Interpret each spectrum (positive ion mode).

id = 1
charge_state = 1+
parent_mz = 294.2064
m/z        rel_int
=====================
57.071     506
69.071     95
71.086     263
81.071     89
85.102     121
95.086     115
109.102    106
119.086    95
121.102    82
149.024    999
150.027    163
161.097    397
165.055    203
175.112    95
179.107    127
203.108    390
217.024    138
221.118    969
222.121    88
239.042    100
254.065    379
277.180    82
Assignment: C17H28NO3+; most likely C17H24O3 as [M+NH4]+. No structure assigned. (p = 0.95). Retention time: 29.9 min.

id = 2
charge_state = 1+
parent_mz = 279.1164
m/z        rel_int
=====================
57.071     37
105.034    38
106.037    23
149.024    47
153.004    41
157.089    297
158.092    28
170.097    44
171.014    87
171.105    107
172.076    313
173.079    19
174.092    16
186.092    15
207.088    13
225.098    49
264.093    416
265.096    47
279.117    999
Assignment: C14H19N2O2S+; most likely C14H18N2O2S as [M+H]+. No structure assigned. Likely class: Naphthalenes. (p = 0.98). Retention time: 29.9 min.
Chance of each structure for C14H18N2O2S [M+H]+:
5-(dimethylamino)-N,N-dimethylnaphthalene-1-sulfonamide, CN(C)c1cccc2c(S(=O)(=O)N(C)C)cccc12: 21%
5-(dimethylamino)-N-ethylnaphthalene-1-sulfonamide, CCNS(=O)(=O)c1cccc2c(N(C)C)cccc12: 17%
not listed: 62%

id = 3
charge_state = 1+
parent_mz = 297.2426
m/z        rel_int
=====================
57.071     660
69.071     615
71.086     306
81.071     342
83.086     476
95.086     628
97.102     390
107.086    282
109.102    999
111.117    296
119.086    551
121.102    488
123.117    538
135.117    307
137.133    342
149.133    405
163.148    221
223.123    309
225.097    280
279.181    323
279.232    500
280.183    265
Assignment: Ion formula C18H33O3+; adduct and structure open. (p = 1.00). Retention time: 30.0 min.

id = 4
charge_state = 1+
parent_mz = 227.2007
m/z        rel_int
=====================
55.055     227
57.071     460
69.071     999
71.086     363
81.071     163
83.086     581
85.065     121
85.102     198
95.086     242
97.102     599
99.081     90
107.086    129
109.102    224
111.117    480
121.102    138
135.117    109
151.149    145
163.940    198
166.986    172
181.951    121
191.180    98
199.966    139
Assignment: Ion formula C14H27O2+; adduct and structure open. Likely class: Fatty Acyls. (p = 1.00). Retention time: 30.1 min.

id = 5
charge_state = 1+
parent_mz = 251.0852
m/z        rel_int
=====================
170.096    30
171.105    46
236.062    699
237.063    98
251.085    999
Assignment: [M+H]+ of C12H14N2O2S: Dansylamide, CN(C)c1cccc2c(S(N)(=O)=O)cccc12, or an isomer much like it. (p = 0.99). Retention time: 30.1 min.
Chance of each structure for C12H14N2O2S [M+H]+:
Dansylamide, CN(C)c1cccc2c(S(N)(=O)=O)cccc12: 48%
not listed: 52%

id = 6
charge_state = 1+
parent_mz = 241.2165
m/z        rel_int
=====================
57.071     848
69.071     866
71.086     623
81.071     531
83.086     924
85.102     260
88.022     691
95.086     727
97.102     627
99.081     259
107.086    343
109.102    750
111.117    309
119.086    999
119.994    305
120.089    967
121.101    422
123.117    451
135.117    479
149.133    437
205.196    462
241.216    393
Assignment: Ion formula C15H29O2+; adduct and structure open. (p = 1.00). Retention time: 30.2 min.

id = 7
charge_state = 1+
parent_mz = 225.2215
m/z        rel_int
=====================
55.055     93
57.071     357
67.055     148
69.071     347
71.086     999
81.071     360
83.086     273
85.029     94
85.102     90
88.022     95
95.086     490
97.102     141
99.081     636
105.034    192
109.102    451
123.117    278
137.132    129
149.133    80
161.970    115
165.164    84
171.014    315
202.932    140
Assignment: Ion formula C15H29O+; adduct and structure open. (p = 1.00). Retention time: 30.3 min.

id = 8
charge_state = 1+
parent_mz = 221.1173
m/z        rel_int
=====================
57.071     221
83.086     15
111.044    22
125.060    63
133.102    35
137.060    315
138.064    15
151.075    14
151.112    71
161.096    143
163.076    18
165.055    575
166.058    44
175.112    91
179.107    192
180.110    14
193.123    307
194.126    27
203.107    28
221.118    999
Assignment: Ion formula C13H17O3+; adduct and structure open. (p = 1.00). Retention time: 30.4 min.

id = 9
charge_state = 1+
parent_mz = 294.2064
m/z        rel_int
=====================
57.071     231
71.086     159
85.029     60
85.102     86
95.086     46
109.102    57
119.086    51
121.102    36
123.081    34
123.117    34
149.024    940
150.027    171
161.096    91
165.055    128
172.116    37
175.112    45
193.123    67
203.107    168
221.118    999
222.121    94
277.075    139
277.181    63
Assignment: C17H28NO3+; most likely C17H24O3 as [M+NH4]+. No structure assigned. Likely class: Benzene and substituted derivatives. (p = 0.96). Retention time: 30.4 min.

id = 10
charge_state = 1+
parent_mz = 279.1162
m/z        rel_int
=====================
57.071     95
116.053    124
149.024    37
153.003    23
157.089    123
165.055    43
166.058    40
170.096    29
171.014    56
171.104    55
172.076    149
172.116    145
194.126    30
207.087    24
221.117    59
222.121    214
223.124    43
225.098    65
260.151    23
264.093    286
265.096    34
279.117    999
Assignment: C14H19N2O2S+; most likely C14H18N2O2S as [M+H]+. No structure assigned. Likely class: Naphthalenes. (p = 0.95). Retention time: 30.4 min.

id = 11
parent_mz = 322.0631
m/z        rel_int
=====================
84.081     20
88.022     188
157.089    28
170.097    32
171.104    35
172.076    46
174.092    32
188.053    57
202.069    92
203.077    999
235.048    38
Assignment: Not annotated. Retention time: 30.5 min.

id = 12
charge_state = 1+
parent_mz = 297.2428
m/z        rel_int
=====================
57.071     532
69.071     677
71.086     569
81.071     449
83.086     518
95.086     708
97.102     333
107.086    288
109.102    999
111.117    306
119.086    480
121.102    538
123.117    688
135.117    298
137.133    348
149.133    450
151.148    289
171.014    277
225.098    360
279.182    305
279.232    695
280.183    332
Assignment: Ion formula C18H33O3+; adduct and structure open. (p = 0.99). Retention time: 30.5 min.

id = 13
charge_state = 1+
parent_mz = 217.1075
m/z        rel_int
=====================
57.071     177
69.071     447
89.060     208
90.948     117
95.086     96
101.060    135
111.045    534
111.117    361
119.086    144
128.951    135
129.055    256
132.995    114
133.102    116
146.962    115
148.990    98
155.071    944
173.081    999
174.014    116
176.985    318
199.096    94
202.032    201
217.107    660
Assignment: Tentative composition C10H17O5+. (p = 0.81). Retention time: 30.6 min.
Chance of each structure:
Lactone G (AA-DEG), O=C1CCCCC(=O)OCCOCCO1 as [M+H]+: 13%
bis(2-hydroxyethyl) hexanedioate, O=C(CCCCC(=O)OCCO)OCCO as [M+H-H2O]+: 4%
not listed: 83%

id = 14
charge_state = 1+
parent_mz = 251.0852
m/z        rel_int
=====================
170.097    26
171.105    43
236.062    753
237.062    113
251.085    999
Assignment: [M+H]+ of C12H14N2O2S: Dansylamide, CN(C)c1cccc2c(S(N)(=O)=O)cccc12, or an isomer much like it. Likely class: Naphthalenes. (p = 0.99). Retention time: 30.7 min.
Chance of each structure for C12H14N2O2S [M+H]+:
Dansylamide, CN(C)c1cccc2c(S(N)(=O)=O)cccc12: 48%
not listed: 52%

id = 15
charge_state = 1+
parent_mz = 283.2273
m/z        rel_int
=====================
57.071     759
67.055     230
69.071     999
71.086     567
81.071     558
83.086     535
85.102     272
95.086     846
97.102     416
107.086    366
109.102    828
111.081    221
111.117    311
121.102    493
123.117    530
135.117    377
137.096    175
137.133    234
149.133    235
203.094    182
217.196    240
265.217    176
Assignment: Ion formula C17H31O3+; adduct and structure open. This ion alone may not settle the call. (p = 0.95). Retention time: 30.8 min.

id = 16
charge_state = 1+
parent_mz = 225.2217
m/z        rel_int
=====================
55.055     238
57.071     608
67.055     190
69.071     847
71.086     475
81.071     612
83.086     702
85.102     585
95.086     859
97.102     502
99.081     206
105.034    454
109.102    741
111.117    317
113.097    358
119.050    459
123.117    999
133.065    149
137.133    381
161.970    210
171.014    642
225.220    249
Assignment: Ion formula C15H29O+; adduct and structure open. (p = 1.00). Retention time: 30.8 min.

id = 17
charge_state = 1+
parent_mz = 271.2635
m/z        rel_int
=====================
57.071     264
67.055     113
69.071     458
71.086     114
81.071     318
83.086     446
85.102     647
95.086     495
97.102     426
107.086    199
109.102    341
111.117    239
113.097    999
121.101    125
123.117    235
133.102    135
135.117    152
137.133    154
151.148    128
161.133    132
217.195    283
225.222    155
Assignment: C17H35O2+; most likely C17H34O2 as [M+H]+. No structure assigned. (p = 0.92). Retention time: 30.8 min.

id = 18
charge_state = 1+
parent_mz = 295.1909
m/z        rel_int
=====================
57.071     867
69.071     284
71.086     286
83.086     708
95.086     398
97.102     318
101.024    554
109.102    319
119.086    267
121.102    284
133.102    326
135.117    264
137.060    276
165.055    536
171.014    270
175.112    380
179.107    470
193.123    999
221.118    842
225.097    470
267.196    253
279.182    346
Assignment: Ion formula C17H27O4+; adduct and structure open. (p = 0.99). Retention time: 30.8 min.
Chance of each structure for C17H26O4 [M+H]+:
CC(C)(C)C1=CC(O)(CCC(=O)O)C=C(C(C)(C)C)C1=O: 13%
not listed: 87%

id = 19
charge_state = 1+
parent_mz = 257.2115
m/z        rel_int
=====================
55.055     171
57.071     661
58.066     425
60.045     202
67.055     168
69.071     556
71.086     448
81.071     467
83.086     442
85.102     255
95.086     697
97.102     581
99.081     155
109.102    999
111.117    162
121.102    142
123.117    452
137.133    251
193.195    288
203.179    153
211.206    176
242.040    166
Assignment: C15H29O3+; most likely C15H28O3 as [M+H]+. No structure assigned. (p = 0.91). Retention time: 30.9 min.

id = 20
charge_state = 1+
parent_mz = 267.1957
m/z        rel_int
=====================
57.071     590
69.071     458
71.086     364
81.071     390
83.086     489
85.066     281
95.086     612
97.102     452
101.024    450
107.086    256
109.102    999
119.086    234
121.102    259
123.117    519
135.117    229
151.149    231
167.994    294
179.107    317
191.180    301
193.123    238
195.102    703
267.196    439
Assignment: Ion formula C16H27O3+; adduct and structure open. (p = 0.94). Retention time: 30.9 min.

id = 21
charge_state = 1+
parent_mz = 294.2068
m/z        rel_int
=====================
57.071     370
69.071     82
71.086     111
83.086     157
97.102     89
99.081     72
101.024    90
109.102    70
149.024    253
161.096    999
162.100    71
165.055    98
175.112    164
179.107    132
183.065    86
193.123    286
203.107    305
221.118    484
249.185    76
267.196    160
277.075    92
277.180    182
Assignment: Ion formula C17H28NO3+; adduct and structure open. (p = 0.99). Retention time: 30.9 min.

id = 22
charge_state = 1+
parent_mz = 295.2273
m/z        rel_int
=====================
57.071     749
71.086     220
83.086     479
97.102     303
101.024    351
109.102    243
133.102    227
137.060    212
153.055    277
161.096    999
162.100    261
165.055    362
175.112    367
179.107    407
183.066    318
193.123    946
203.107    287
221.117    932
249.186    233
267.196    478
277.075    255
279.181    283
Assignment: Ion formula C18H31O3+; adduct and structure open. (p = 0.97). Retention time: 30.9 min.

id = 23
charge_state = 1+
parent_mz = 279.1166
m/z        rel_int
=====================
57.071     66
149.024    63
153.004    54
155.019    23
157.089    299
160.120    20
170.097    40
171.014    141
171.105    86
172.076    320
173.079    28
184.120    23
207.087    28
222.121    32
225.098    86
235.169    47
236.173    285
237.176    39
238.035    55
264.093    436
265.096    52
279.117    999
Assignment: C14H19N2O2S+; most likely C14H18N2O2S as [M+H]+. No structure assigned. Likely class: Naphthalenes. (p = 0.94). Retention time: 31.0 min.
Chance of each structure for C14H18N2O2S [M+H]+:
5-(dimethylamino)-N,N-dimethylnaphthalene-1-sulfonamide, CN(C)c1cccc2c(S(=O)(=O)N(C)C)cccc12: 21%
5-(dimethylamino)-N-ethylnaphthalene-1-sulfonamide, CCNS(=O)(=O)c1cccc2c(N(C)C)cccc12: 17%
not listed: 62%

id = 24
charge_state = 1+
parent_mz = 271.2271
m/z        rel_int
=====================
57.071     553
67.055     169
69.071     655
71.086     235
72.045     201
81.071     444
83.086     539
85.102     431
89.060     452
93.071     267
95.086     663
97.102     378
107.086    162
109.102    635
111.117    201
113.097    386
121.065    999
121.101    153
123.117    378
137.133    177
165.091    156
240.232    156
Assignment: Ion formula C16H31O3+; adduct and structure open. (p = 0.99). Retention time: 31.0 min.

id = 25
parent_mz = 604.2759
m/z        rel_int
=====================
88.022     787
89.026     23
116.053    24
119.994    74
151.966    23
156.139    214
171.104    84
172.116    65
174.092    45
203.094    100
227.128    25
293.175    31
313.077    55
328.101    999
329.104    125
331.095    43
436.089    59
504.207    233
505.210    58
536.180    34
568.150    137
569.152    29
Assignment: Not annotated. Retention time: 31.2 min.

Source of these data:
Source given for the study: environmental samples
Study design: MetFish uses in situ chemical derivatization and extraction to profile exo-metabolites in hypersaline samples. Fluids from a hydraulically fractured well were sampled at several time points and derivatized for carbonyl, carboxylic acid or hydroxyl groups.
This injection: method: amino acid targeted analysis; material: fracking fluid
Dataset: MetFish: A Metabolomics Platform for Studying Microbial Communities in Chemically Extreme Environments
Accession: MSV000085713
